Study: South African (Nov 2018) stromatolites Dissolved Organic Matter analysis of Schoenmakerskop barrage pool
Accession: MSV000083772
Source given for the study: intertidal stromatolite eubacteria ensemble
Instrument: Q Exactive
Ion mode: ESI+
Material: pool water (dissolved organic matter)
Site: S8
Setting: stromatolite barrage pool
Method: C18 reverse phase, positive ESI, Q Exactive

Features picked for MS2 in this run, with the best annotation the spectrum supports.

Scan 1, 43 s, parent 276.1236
(84.0445,21) <C4H6NO+>
(84.0809,18) <C5H10N+>
(102.0551,31) <C4H8NO2+>
(115.0751,14) <C6H11O2+>
(116.0702,11) <C5H10NO2+>
(126.0548,14) <C6H8NO2+>
(138.0551,26) <C7H8NO2+>
(172.1116,11) <C12H14N+>
(200.0849,28)
(214.1227,11) <C14H16NO+ (CH2O3 lost)>
(216.1023,15) <C13H14NO2+ (C2H4O2 lost)>
(216.1229,103)
(230.1179,23) <C14H16NO2+ (CH2O2 lost)>
(232.1080,24)
(232.1325,12) <C14H18NO2+ (CO2 lost)>
(232.1464,12)
(258.1093,27)
(276.1246,999) <precursor>
Result: C15H18NO4+ fits the precursor and fragments; [M+H]+ of C15H17NO4. Structure not assigned.

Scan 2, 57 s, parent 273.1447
(84.0809,52) <C5H10N+>
(86.0965,46) <C5H12N+>
(97.0285,33) <C5H5O2+>
(116.0703,33) <C5H10NO2+>
(125.0235,34) <C6H5O3+>
(128.0704,37) <C6H10NO2+>
(148.0661,78)
(166.0859,153) <C9H12NO2+>
(194.0814,49) <C10H12NO3+ (C2H9NO2 lost)>
(199.1088,32)
(212.0909,61) <C10H14NO4+ (C2H7NO lost)>
(227.1038,36)
(229.0988,38)
(229.1319,53)
(237.1233,31) <C12H17N2O3+ (2 H2O lost)>
(255.1348,136) <C12H19N2O4+ (H2O lost)>
(258.1216,78) <C11H18N2O5+•>
(273.1451,999) <precursor>
Result: The ion is C12H21N2O5+. (p = 0.98)

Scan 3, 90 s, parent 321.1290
(86.0601,148) <C4H8NO+>
(88.0393,89) <C3H6NO2+>
(102.0549,256) <C4H8NO2+>
(114.0550,115) <C5H8NO2+>
(126.0550,91) <C6H8NO2+>
(128.0705,165) <C6H10NO2+>
(132.0655,142) <C5H10NO3+>
(138.0549,556) <C7H8NO2+>
(144.0655,123) <C6H10NO3+>
(146.0811,291) <C6H12NO3+>
(160.0605,294) <C6H10NO4+>
(168.0654,210) <C8H10NO3+>
(174.0761,999) <C7H12NO4+>
(186.0758,216) <C8H12NO4+>
(188.0916,297) <C8H14NO4+>
(276.1073,246) <C11H18NO7+ (CH3NO lost)>
(303.0991,114)
(303.1355,107)
Result: C12H21N2O8+; most likely C12H20N2O8 as [M+H]+. No structure assigned. Likely class: Carboxylic acids and derivatives. (p = 0.96)

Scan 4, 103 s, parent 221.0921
(81.0337,92) <C5H5O+>
(125.0234,142) <C6H5O3+ (C5H8N2 lost)>
(130.0652,148) <C9H8N+ (C2H5NO3 lost)>
(132.0442,79) <C8H6NO+ (C3H7NO2 lost)>
(157.0759,76) <C10H9N2+ (CH2O2 + H2O lost)>
(158.0601,328) <C10H8NO+ (CH5NO2 lost)>
(161.0957,75)
(165.0540,46) <C9H9O3+ (C2H4N2 lost)>
(175.0867,895) <C10H11N2O+ (CH2O2 lost)>
(175.1113,46)
(177.0658,37) <C9H9N2O2+ (C2H4O lost)>
(179.1061,44)
(193.0611,68) <C9H9N2O3+ (C2H4 lost)>
(193.0972,73) <C10H13N2O2+ (CO lost)>
(203.0437,38)
(203.0816,171) <C11H11N2O2+ (H2O lost)>
(204.0647,66) <C11H10NO3+ (NH3 lost)>
(221.0924,999) <precursor>
Result: The ion is C11H13N2O3+. (p = 1.00)

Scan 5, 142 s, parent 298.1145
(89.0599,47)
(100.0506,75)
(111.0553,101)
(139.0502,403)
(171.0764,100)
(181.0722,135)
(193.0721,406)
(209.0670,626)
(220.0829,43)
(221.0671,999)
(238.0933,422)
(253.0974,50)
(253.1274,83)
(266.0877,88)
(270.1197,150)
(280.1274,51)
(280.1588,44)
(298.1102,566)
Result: No annotation.

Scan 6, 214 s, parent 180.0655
(91.0541,6)
(107.0491,8)
(110.0600,11)
(120.0443,495) <C7H6NO+ (C2H4O2 lost)>
(121.0283,50) <C7H5O2+ (C2H5NO lost)>
(121.0647,97) <C8H9O+ (CHNO2 lost)>
(134.0599,39) <C8H8NO+ (CH2O2 lost)>
(135.0803,10)
(138.0548,13)
(149.0963,6)
(150.0912,13)
(152.0701,15)
(152.1068,14)
(162.0549,101) <C9H8NO2+ (H2O lost)>
(162.0909,27)
(162.1274,7)
(163.0753,12)
(180.0654,999) <precursor>
Result: The ion is C9H10NO3+. (p = 1.00)

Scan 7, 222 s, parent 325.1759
(157.0608,24) <C6H9N2O3+>
(171.0902,16)
(182.1178,10)
(191.0818,54) <C10H11N2O2+>
(197.0919,10) <C9H13N2O3+>
(203.1199,9)
(234.1127,9)
(243.1005,9)
(251.1390,256) <C13H19N2O3+ (C3H6O2 lost)>
(266.1626,208) <C14H22N2O3+•>
(275.1029,11)
(279.1351,12)
(289.1102,10)
(295.1288,19) <C14H19N2O5+ (C2H6 lost)>
(307.1289,15)
(307.1659,20) <C16H23N2O4+ (H2O lost)>
(310.1523,173) <C15H22N2O5+•>
(325.1765,999) <precursor>
Result: C16H25N2O5+; most likely C16H24N2O5 as [M+H]+. No structure assigned. (p = 0.78)

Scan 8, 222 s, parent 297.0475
(99.0439,12)
(100.0393,44) <C4H6NO2+>
(140.9695,18)
(163.0866,23)
(175.0869,66) <C10H11N2O+>
(180.9888,770) <C7H5N2S2+>
(198.0153,999) <C7H8N3S2+ (C4H5NO2 lost)>
(208.0605,12)
(222.0320,11)
(233.1166,11)
(238.0105,11)
(251.1419,14)
(255.0368,197) <C9H11N4OS2+ (C2H2O lost)>
(261.1145,14)
(279.0371,43) <C11H11N4OS2+ (H2O lost)>
(279.1325,43)
(279.1697,14)
(297.0479,142) <precursor>
Result: C11H13N4O2S2+; most likely C11H12N4O2S2 as [M+H]+. No structure assigned. Likely class: Carboxylic acids and derivatives. (p = 0.88).
Structure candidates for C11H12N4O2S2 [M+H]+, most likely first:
CC(=O)NCC(=O)NCc1nc(-c2nccs2)cs1 (in silico): 0.15
other: 0.85

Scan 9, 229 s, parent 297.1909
(83.0493,52) <C5H7O+>
(85.0649,41) <C5H9O+>
(87.0441,69) <C4H7O2+>
(89.0597,999) <C4H9O2+>
(95.0491,47) <C6H7O+>
(101.0597,81) <C5H9O2+>
(103.0753,811) <C5H11O2+>
(113.0596,78) <C6H9O2+>
(126.0913,90)
(127.0752,49) <C7H11O2+>
(143.0703,100) <C7H11O3+>
(145.0859,290) <C7H13O3+>
(159.1016,48) <C8H15O3+>
(177.1121,242) <C8H17O4+>
(179.1063,41) <C11H15O2+>
(191.1280,77) <C9H19O4+>
(261.1136,40)
(279.1295,43)
Result: C13H29O7+; most likely C13H28O7 as [M+H]+. No structure assigned. (p = 0.95)

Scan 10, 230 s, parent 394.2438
(86.0966,11)
(95.0492,15)
(113.0596,13)
(144.1019,59) <C7H14NO2+>
(164.0920,19)
(218.1389,10)
(236.1494,593) <C10H22NO5+>
(302.1210,16)
(312.1809,83) <C16H26NO5+ (C2H10O3 lost)>
(320.1325,47)
(330.1916,91) <C16H28NO6+ (C2H8O2 lost)>
(344.2070,200) <C17H30NO6+ (CH6O2 lost)>
(362.1428,42)
(362.2176,999) <C17H32NO7+ (CH4O lost)>
(376.1410,25)
(376.1901,11)
(377.1208,11)
Result: Tentative composition C18H36NO8+. (p = 0.75)

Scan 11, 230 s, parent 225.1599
(84.0809,47) <C5H10N+>
(98.0600,56) <C5H8NO+>
(99.0440,62) <C5H7O2+>
(109.0647,49) <C7H9O+>
(119.0856,60) <C9H11+>
(123.0804,80) <C8H11O+>
(137.0962,64) <C9H13O+ (C3H8N2O lost)>
(140.1069,146) <C8H14NO+ (C4H7NO lost)>
(140.1433,66) <C9H18N+ (C3H3NO2 lost)>
(149.0962,48) <C10H13O+ (C2H8N2O lost)>
(154.1589,192) <C10H20N+ (C2HNO2 lost)>
(161.0960,57) <C11H13O+ (CH8N2O lost)>
(165.0907,69) <C10H13O2+ (C2H8N2 lost)>
(179.0697,77)
(179.1049,56)
(180.0655,55)
(207.1019,68)
(225.1602,999) <precursor>
Result: C12H21N2O2+; most likely C12H20N2O2 as [M+H]+. No structure assigned. (p = 0.77).
Structure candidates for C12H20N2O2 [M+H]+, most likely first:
1-[4-(2-oxopyrrolidin-1-yl)butyl]pyrrolidin-2-one, O=C1CCCN1CCCCN1CCCC1=O: 0.11
N-[4-[[(E)-but-2-enoyl]amino]butyl]but-2-enamide, CC=CC(=O)NCCCCNC(=O)C=CC: 0.06
other: 0.83

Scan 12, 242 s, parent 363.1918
(229.1362,60)
(257.1288,863) <C15H17N2O2+>
(259.1448,41) <C15H19N2O2+>
(260.0853,48)
(271.1418,62)
(281.1274,61) <C17H17N2O2+ (C2H10O3 lost)>
(289.1188,43) <C15H17N2O4+ (C4H10O lost)>
(299.1390,885) <C17H19N2O3+ (C2H8O2 lost)>
(303.1705,37)
(316.1420,64)
(317.1463,65)
(319.1593,74)
(331.1316,53)
(331.1652,999) <C18H23N2O4+ (CH4O lost)>
(345.1017,40)
(345.1410,120)
(345.1811,52) <C19H25N2O4+ (H2O lost)>
(363.1924,576) <precursor>
Result: Tentative composition C19H27N2O5+. (p = 0.61)

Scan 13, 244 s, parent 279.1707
(84.0809,20) <C5H10N+>
(86.0966,83) <C5H12N+>
(93.0699,15)
(103.0544,20) <C8H7+>
(119.0857,12)
(120.0808,999) <C8H10N+>
(132.1020,46) <C6H14NO2+>
(173.0957,19)
(204.1026,13)
(215.1048,16)
(229.1339,21)
(233.1653,43) <C14H21N2O+ (CH2O2 lost)>
(247.1099,22)
(247.1445,159)
(261.0850,21)
(261.1220,29)
(261.1601,24)
(279.1712,490) <precursor>
Result: Level 3: C15H22N2O3 | [M+H]+ | H-Phe-Leu-OH or isomer | CC(C)CC(NC(=O)C(N)Cc1ccccc1)C(=O)O Could also be Phenylalanylisoleucine (CCC(C)C(NC(=O)C(N)Cc1ccccc1)C(=O)O).

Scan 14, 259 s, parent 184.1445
(83.0855,32) <C6H11+>
(95.0856,16)
(100.1120,106) <C6H14N+ (C3H4N2O lost)>
(114.1277,484) <C7H16N+ (C2H2N2O lost)>
(124.0755,44) <C7H10NO+ (C2H8N2 lost)>
(124.0839,27)
(125.0596,21)
(138.0542,24)
(138.0912,48) <C8H12NO+ (CH6N2 lost)>
(138.0998,27)
(154.0593,17)
(156.1496,119) <C8H18N3+ (CO lost)>
(166.0322,18)
(166.0490,21)
(166.0846,40)
(166.1218,17)
(167.0699,20)
(184.1445,999) <precursor>
Result: C9H18N3O+; most likely C9H17N3O as [M+H]+. No structure assigned. (p = 0.91).
Structure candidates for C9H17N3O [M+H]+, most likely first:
2-amino-4-hexyl-1,4-dihydroimidazol-5-one, CCCCCCC1N=C(N)NC1=O: 0.14
CCCCCC1C(=O)N=C(N)N1C (in silico): 0.09
other: 0.77

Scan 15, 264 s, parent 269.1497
(84.0809,999) <C5H10N+>
(99.0441,52) <C5H7O2+>
(105.0699,64) <C8H9+>
(107.0856,49) <C8H11+>
(109.0648,46) <C7H9O+>
(123.0803,58) <C8H11O+>
(135.0803,53) <C9H11O+>
(149.0960,46) <C10H13O+>
(163.0753,43) <C10H11O2+>
(177.0908,44) <C11H13O2+ (C2H8N2O2 lost)>
(178.1225,160) <C11H16NO+ (C2H5NO3 lost)>
(187.1116,43)
(205.1350,249)
(223.0967,44) <C12H15O4+ (CH6N2 lost)>
(223.1444,674) <C12H19N2O2+ (CH2O2 lost)>
(233.1172,71)
(251.1235,87)
(269.1527,111) <precursor>
Result: C13H21N2O4+; most likely C13H20N2O4 as [M+H]+. No structure assigned. Likely class: Carboxylic acids and derivatives. (p = 0.91).
Structure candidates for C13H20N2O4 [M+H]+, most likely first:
C#CC1CCOC1C(=O)NCCCCC(N)C(=O)O: 0.10
other: 0.90

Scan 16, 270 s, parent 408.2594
(81.0701,60) <C6H9+>
(109.0649,11)
(144.1019,58) <C7H14NO2+>
(236.1493,465) <C10H22NO5+>
(326.1972,16)
(327.1229,13)
(344.2072,126) <C17H30NO6+ (C2H8O2 lost)>
(345.1333,12)
(358.2226,225) <C18H32NO6+ (CH6O2 lost)>
(372.1451,11)
(373.1271,24)
(376.2331,999) <C18H34NO7+ (CH4O lost)>
(390.1550,29)
(391.1371,24)
Result: Tentative composition C19H38NO8+. (p = 0.69)

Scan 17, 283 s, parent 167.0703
(79.0544,198) <C6H7+ (C3H4O3 lost)>
(84.9598,360)
(91.0542,204) <C7H7+ (C2H4O3 lost)>
(93.0699,900) <C7H9+ (C2H2O3 lost)>
(95.0855,297) <C7H11+ (C2O3 lost)>
(107.0856,500)
(109.0649,241) <C7H9O+ (C2H2O2 lost)>
(111.0441,230) <C6H7O2+ (C3H4O lost)>
(111.0804,391) <C7H11O+ (C2O2 lost)>
(121.0648,846) <C8H9O+ (CH2O2 lost)>
(121.1011,500)
(123.0804,285) <C8H11O+ (CO2 lost)>
(125.0597,225) <C7H9O2+ (C2H2O lost)>
(125.0961,188)
(139.0753,630) <C8H11O2+ (CO lost)>
(149.0597,542) <C9H9O2+ (H2O lost)>
(149.0961,310)
(167.0703,999) <precursor>
Result: The ion is C9H11O3+. May be an in-source fragment. (p = 1.00)

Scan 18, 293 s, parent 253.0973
(100.0757,493)
(111.0804,43)
(117.1022,775)
(120.0444,45) <C7H6NO+>
(169.1223,50)
(180.0807,999) <C13H10N+ (C2H3NO2 lost)>
(182.0964,208) <C13H12N+ (C2HNO2 lost)>
(183.1491,33)
(185.1648,256)
(193.1221,50)
(195.1014,125)
(207.1017,57)
(208.0758,71) <C14H10NO+ (CH3NO lost)>
(210.0913,748) <C14H12NO+ (HNCO lost)>
(217.0859,73)
(235.0964,82)
(235.1329,51)
(253.0990,185) <precursor>
Result: The ion is C15H13N2O2+. (p = 0.99).
Structure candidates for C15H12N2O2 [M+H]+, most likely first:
Oxcarbazepine, NC(=O)N1c2ccccc2CC(=O)c2ccccc21: 0.19
Carbamazepine-10,11-epoxide, NC(=O)N1c2ccccc2C2OC2c2ccccc21: 0.14
NC(=O)N1C2=CC3OC3C=C2C=Cc2ccccc21: 0.03
other: 0.64

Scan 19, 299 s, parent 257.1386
(81.0700,385) <C6H9+>
(97.0648,235) <C6H9O+>
(101.0597,334) <C5H9O2+>
(107.0855,286) <C8H11+>
(123.0803,199) <C8H11O+>
(125.0958,180) <C8H13O+>
(133.1011,186)
(137.0962,187) <C9H13O+>
(143.1067,266) <C8H15O2+>
(151.0321,231)
(161.0958,188) <C11H13O+ (C2H8O4 lost)>
(165.0911,211) <C10H13O2+ (C3H8O3 lost)>
(179.1066,435) <C11H15O2+ (C2H6O3 lost)>
(197.1171,999) <C11H17O3+ (C2H4O2 lost)>
(221.1173,195) <C13H17O3+ (2 H2O lost)>
(239.0821,326)
(239.1287,886)
(242.1052,223)
Result: The ion is C13H21O5+. (p = 0.98)

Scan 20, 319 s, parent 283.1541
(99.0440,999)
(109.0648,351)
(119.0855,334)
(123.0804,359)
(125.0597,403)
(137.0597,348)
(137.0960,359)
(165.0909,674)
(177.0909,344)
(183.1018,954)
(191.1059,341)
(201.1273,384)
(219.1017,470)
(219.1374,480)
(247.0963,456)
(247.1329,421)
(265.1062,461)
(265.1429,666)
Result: Not annotated.

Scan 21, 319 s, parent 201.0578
(81.0700,33) <C6H9+>
(95.0855,42)
(99.0803,21)
(109.1011,38)
(119.0603,73)
(123.0439,58) <C7H7O2+ (C2H6OS lost)>
(123.0804,22)
(138.0674,289) <C8H10O2+•>
(141.0908,27)
(145.1012,38)
(155.1064,23)
(159.1168,38)
(169.0316,89) <C8H9O2S+ (CH4O lost)>
(171.0109,40) <C7H7O3S+ (C2H6 lost)>
(173.1323,24)
(184.0551,541) <C9H12O2S+•>
(186.0343,359) <C8H10O3S+•>
(201.0577,999) <precursor>
Result: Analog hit: Tolmesoxide | COc1cc(C)c([S+](C)[O-])cc1OC | [M+H]+ | delta -14.0157 | -CH2. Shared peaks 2, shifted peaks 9. So [M+H]+ of C9H12O3S. The formula is firmer than the structure.

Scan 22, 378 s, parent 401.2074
(95.0491,21)
(100.0394,27) <C4H6NO2+>
(107.0857,23) <C8H11+>
(109.0648,24) <C7H9O+>
(119.0853,22) <C9H11+>
(123.0802,23) <C8H11O+>
(133.1010,26)
(135.0803,159) <C9H11O+>
(145.1012,34) <C11H13+>
(147.0805,54) <C10H11O+>
(161.0961,137) <C11H13O+>
(173.0961,253) <C12H13O+>
(207.0915,50) <C14H11N2+>
(234.1125,526) <C13H16NO3+>
(345.0869,26)
(383.1461,28)
(383.1938,21)
(401.2062,999) <precursor>
Result: Tentative composition C22H29N2O5+. (p = 0.61)

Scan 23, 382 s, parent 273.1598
(81.0701,41) <C6H9+>
(95.0855,45) <C7H11+>
(121.1012,35)
(123.0441,39)
(130.0651,85) <C9H8N+>
(143.0735,29)
(144.0806,48) <C10H10N+>
(145.1010,32)
(146.0600,311) <C9H8NO+>
(188.0705,278) <C11H10NO2+ (C5H11N lost)>
(200.0699,36)
(203.1191,30)
(205.0975,41) <C11H13N2O2+ (C5H8 lost)>
(214.1225,177) <C14H16NO+ (C2H5NO lost)>
(217.0974,134) <C12H13N2O2+ (C4H8 lost)>
(255.0635,31)
(255.1121,37)
(256.1331,999) <C16H18NO2+ (NH3 lost)>
Result: C16H21N2O2+; most likely C16H20N2O2 as [M+H]+. No structure assigned. (p = 0.94).
Structure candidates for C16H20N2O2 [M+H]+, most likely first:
CC(C)=CCc1cccc2[nH]cc(CC(N)C(=O)O)c12: 0.19
R-n-dmat, C=CC(C)(C)n1cc(CC(N)C(=O)O)c2ccccc21: 0.12
2-amino-3-[1-(3-methylbut-2-enyl)indol-3-yl]propanoic acid, CC(C)=CCn1cc(CC(N)C(=O)O)c2ccccc21: 0.04
7-(3-methylbut-2-enyl)-tryptophan, CC(C)=CCc1cccc2c(CC(N)C(=O)O)c[nH]c12: 0.04
CC(C)=CCc1ccc2c(CC(N)C(=O)O)c[nH]c2c1: 0.04
other: 0.57

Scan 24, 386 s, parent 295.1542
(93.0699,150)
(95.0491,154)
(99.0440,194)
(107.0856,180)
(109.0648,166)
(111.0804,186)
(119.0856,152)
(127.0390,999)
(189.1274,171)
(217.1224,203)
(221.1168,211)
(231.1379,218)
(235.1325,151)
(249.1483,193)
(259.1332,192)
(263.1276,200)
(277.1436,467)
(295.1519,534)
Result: Unknown.

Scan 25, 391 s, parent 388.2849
(81.0701,213) <C6H9+>
(87.0441,104) <C4H7O2+>
(95.0856,90) <C7H11+>
(98.0601,180) <C5H8NO+>
(104.0706,158) <C4H10NO2+>
(107.0855,87) <C8H11+>
(116.0706,416) <C5H10NO2+>
(133.1010,124)
(136.0618,117)
(149.0961,148) <C10H13O+>
(166.1227,85) <C10H16NO+>
(172.1329,85) <C9H18NO2+>
(184.1334,321) <C10H18NO2+>
(189.1637,150) <C14H21+>
(217.1588,101) <C15H21O+>
(252.1960,106) <C15H26NO2+>
(320.2221,305) <C19H30NO3+ (C5H8 lost)>
(388.2868,999) <precursor>
Result: Tentative composition C24H38NO3+. (p = 0.82)

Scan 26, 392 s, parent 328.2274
(94.0651,422) <C6H8N+>
(95.0855,116) <C7H11+>
(107.0855,83) <C8H11+>
(131.0854,174) <C10H11+>
(136.1120,534) <C9H14N+>
(159.0804,217) <C11H11O+>
(163.0307,99)
(173.0960,70) <C12H13O+>
(177.0462,176)
(179.0435,99)
(187.0752,237) <C12H11O2+>
(188.1432,67) <C13H18N+>
(216.1383,415) <C14H18NO+>
(223.0520,217)
(225.0490,115)
(293.1383,103)
(310.2164,441) <C21H28NO+ (H2O lost)>
(328.2271,999) <precursor>
Result: C21H30NO2+; most likely C21H29NO2 as [M+H]+. No structure assigned. (p = 0.73)

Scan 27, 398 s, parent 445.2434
(81.0700,797) <C6H9+>
(85.0648,387) <C5H9O+>
(93.0699,419) <C7H9+>
(95.0854,999) <C7H11+>
(99.0804,450) <C6H11O+>
(105.0697,312) <C8H9+>
(107.0855,540) <C8H11+>
(119.0854,454) <C9H11+>
(121.1010,496)
(133.1011,383)
(135.0803,351) <C9H11O+>
(145.1010,415) <C11H13+>
(149.0959,313) <C10H13O+>
(151.0754,317) <C9H11O2+>
(159.1168,336) <C12H15+>
(201.1636,586) <C15H21+>
(325.2031,449)
(427.2227,293)
Result: The ion is C22H37O9+. May be an in-source fragment. (p = 0.95)

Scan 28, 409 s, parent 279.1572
(93.0699,58) <C7H9+>
(95.0491,67) <C6H7O+>
(95.0855,61) <C7H11+>
(99.0440,80) <C5H7O2+>
(107.0855,60) <C8H11+>
(109.0648,52) <C7H9O+>
(109.1012,519) <C8H13+>
(119.0855,82) <C9H11+>
(123.0440,304) <C7H7O2+>
(125.0597,58) <C7H9O2+>
(133.1011,54)
(137.0961,110) <C9H13O+>
(145.1011,57) <C11H13+>
(159.1169,57) <C12H15+>
(205.0859,157)
(219.1378,66) <C14H19O2+ (H5NaO2 lost)>
(261.1483,115)
(279.1570,999) <precursor>
Result: The ion is C14H24NaO4+. Another ion of the same compound would help confirm this. (p = 0.96)

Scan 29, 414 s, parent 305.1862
(95.0855,112) <C7H11+>
(107.0855,23)
(109.0648,24)
(109.1011,25)
(130.0651,73) <C9H8N+>
(142.1227,34)
(146.0601,194) <C9H8NO+>
(151.0754,23)
(157.0761,41) <C10H9N2+>
(158.0601,999) <C10H8NO+>
(175.0867,232) <C10H11N2O+>
(189.0906,22)
(227.1429,29)
(231.1004,21)
(245.1534,30)
(263.1644,31)
(269.1551,24)
(287.1744,162) <C17H23N2O2+ (H2O lost)>
Result: C17H25N2O3+; most likely C17H24N2O3 as [M+H]+. No structure assigned. (p = 0.98)
